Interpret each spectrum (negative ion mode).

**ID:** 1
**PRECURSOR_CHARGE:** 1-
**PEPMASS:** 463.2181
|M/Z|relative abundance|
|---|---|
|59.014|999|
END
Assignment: Composition C21H35O11-; not identified further. Class: Prenol lipids. Estimated probability 0.99. Collision energy 27.5.
Peaks: m/z 59.014 C2H3O2-

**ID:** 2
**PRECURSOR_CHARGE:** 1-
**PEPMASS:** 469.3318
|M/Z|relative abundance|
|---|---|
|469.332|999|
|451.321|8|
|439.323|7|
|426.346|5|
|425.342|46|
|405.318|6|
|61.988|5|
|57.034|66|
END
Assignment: Composition C30H45O4-; not identified further. Class: Prenol lipids. Estimated probability 0.99. Collision energy 27.5.
Peaks: m/z 57.034 C3H5O-; m/z 405.318 C29H41O- loss of CH2O2 + H2O; m/z 425.342 C29H45O2- loss of CO2; m/z 439.323 C29H43O3- loss of CH2O; m/z 469.332 precursor

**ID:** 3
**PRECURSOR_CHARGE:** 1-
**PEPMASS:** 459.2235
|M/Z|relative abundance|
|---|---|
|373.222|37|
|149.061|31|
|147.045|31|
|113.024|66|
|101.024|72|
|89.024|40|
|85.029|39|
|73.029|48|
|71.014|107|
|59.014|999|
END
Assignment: Composition C22H35O10-; not identified further. Estimated probability 1.00. Collision energy 27.5.
Peaks: m/z 59.014 C2H3O2-; m/z 71.014 C3H3O2-; m/z 73.029 C3H5O2-; m/z 89.024 C3H5O3-; m/z 101.024 C4H5O3-; m/z 113.024 C5H5O3-

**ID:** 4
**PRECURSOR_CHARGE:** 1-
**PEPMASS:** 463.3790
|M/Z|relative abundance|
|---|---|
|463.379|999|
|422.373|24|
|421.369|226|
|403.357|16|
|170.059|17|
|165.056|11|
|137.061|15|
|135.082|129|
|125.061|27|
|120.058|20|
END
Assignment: Composition C29H51O4-; not identified further. Estimated probability 0.98. Collision energy 27.5.
Peaks: m/z 125.061 C7H9O2-; m/z 135.082 C9H11O-; m/z 137.061 C8H9O2-; m/z 165.056 C9H9O3-; m/z 421.369 C27H49O3- loss of C2H2O; m/z 463.379 precursor

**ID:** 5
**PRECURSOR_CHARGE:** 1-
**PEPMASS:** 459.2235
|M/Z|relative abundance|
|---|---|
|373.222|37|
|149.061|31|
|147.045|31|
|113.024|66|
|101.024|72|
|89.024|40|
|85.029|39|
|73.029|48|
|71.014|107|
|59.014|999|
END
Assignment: Composition C22H35O10-; not identified further. Estimated probability 1.00. Collision energy 27.5.
Peaks: m/z 59.014 C2H3O2-; m/z 71.014 C3H3O2-; m/z 73.029 C3H5O2-; m/z 89.024 C3H5O3-; m/z 101.024 C4H5O3-; m/z 113.024 C5H5O3-

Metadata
Source given for the study: Forsythia viridissima
Instrument: Q Exactive
Dataset: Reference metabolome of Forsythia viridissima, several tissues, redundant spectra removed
